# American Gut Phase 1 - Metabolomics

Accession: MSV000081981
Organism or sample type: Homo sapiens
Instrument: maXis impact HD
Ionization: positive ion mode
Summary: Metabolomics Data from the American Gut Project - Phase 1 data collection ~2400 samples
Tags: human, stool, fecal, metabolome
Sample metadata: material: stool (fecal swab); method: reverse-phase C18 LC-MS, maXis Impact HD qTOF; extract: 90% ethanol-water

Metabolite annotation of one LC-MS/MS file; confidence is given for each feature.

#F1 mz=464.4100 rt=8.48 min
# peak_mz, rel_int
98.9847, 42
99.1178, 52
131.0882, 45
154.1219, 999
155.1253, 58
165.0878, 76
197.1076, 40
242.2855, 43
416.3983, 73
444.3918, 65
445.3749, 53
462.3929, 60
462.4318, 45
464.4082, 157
Ion formula C29H54NO3+; adduct and structure open. (p = 0.90).
Peak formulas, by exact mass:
  154.1219 = C9H16NO+
  464.4082 = C29H54NO3+ (precursor)

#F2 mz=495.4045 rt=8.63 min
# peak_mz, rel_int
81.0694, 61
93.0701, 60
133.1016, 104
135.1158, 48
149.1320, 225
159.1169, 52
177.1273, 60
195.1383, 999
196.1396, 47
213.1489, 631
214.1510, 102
Ion C30H55O5+, likely [M+H]+ of C30H54O5; structure open. (p = 0.95).
Peak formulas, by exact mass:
  81.0694 = C6H9+
  93.0701 = C7H9+
  133.1016 = C10H13+
  135.1158 = C10H15+
  149.1320 = C11H17+
  159.1169 = C12H15+
  177.1273 = C12H17O+
  195.1383 = C12H19O2+
  213.1489 = C12H21O3+

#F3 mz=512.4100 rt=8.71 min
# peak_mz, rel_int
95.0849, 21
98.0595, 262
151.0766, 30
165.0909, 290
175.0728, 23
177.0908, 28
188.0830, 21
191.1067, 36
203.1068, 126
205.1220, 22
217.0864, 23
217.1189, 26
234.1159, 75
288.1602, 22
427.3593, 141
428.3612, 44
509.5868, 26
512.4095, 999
Ion formula C33H54NO3+; adduct and structure open. (p = 0.92).
Peak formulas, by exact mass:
  95.0849 = C7H11+
  98.0595 = C5H8NO+
  165.0909 = C10H13O2+
  177.0908 = C11H13O2+
  191.1067 = C12H15O2+
  203.1068 = C13H15O2+
  205.1220 = C13H17O2+
  217.0864 = C13H13O3+
  512.4095 = C33H54NO3+ (precursor)

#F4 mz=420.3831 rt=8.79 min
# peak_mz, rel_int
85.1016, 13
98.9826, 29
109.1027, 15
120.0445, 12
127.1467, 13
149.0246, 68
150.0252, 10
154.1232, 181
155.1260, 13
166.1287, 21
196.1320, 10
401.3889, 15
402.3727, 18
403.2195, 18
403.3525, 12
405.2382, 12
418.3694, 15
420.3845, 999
Ion formula C27H50NO2+; adduct and structure open. (p = 0.96).
Peak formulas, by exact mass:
  85.1016 = C6H13+
  120.0445 = C7H6NO+
  154.1232 = C9H16NO+
  196.1320 = C11H18NO2+
  402.3727 = C27H48NO+ loss of H2O
  420.3845 = C27H50NO2+ (precursor)
Chance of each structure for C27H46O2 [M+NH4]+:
  26-hydroxycholesterol, CC(CO)CCCC(C)C1CCC2C3CC=C4CC(O)CCC4(C)C3CCC12C (0.14)
  25-Hydroxycholesterol, CC(CCCC(C)(C)O)C1CCC2C3CC=C4CC(O)CCC4(C)C3CCC12C (0.10)
  CC(C)CCCC(C)C1CCC2C3CC4OC45CC(O)CCC5(C)C3CCC12C (0.07)
  none of these (0.69)

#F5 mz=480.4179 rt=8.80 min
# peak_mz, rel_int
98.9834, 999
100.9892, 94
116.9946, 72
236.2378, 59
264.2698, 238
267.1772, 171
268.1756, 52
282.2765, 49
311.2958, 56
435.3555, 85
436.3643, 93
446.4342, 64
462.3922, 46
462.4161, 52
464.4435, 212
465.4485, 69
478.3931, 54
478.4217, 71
Not annotated.

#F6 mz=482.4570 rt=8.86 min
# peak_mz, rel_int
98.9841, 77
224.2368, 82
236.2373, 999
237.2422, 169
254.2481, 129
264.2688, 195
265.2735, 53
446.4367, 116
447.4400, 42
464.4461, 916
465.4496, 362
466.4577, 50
Ion C30H60NO3+, likely [M+H]+ of C30H59NO3; structure open. Class: Sphingolipids. (p = 0.98).
Peak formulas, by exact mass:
  224.2368 = C15H30N+
  236.2373 = C16H30N+
  254.2481 = C16H32NO+
  264.2688 = C18H34N+
  464.4461 = C30H58NO2+ loss of H2O

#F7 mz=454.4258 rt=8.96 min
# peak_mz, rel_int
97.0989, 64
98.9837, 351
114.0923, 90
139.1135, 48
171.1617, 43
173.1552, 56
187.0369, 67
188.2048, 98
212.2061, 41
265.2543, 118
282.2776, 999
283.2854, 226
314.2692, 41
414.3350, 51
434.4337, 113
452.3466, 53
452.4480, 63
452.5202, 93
Ion formula C28H56NO3+; adduct and structure open. (p = 0.94).
Peak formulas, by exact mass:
  282.2776 = C18H36NO+
  314.2692 = C18H36NO3+
Chance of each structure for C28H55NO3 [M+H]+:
  6-(docosanoylamino)hexanoic acid, CCCCCCCCCCCCCCCCCCCCCC(=O)NCCCCCC(=O)O (0.15)
  12-(hexadecanoylamino)dodecanoic acid, CCCCCCCCCCCCCCCC(=O)NCCCCCCCCCCCC(=O)O (0.06)
  none of these (0.79)

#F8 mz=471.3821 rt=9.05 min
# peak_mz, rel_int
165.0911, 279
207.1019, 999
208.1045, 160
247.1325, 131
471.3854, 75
Ion formula C31H51O3+; adduct and structure open. (p = 1.00).
Peak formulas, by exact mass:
  165.0911 = C10H13O2+
  207.1019 = C12H15O3+
  247.1325 = C15H19O3+
  471.3854 = C31H51O3+ (precursor)

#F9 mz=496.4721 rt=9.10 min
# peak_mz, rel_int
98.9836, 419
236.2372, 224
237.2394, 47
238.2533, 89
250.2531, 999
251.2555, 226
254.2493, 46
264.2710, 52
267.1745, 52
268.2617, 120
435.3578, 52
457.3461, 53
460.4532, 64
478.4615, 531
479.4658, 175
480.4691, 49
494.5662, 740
Ion C31H62NO3+, likely [M+H]+ of C31H61NO3; structure open. (p = 0.96).
Peak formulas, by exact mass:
  236.2372 = C16H30N+
  238.2533 = C16H32N+
  250.2531 = C17H32N+
  478.4615 = C31H60NO2+ loss of H2O

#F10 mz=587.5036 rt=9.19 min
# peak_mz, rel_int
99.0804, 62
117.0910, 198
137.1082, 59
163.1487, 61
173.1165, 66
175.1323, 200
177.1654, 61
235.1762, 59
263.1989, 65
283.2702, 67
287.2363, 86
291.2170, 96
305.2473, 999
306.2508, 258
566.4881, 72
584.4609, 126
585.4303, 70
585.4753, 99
Ion formula C38H67O4+; adduct and structure open. (p = 0.94).
Peak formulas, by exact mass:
  99.0804 = C6H11O+
  117.0910 = C6H13O2+
  163.1487 = C12H19+
  173.1165 = C9H17O3+
  175.1323 = C9H19O3+
  263.1989 = C17H27O2+
  287.2363 = C20H31O+
  305.2473 = C20H33O2+

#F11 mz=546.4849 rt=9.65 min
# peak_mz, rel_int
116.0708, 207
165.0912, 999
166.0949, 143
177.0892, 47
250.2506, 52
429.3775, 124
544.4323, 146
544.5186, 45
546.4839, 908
Lipid Cer 33:1;O2 (C33H65NO3, [M+Na]+); chains and positions are not fixed. This ion alone may not settle the call. (p = 0.90).
Peak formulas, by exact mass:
  116.0708 = C5H10NO2+
  165.0912 = C10H13O2+
  177.0892 = C9H14NaO2+
  250.2506 = C15H33NNa+
  546.4839 = C33H65NNaO3+ (precursor)
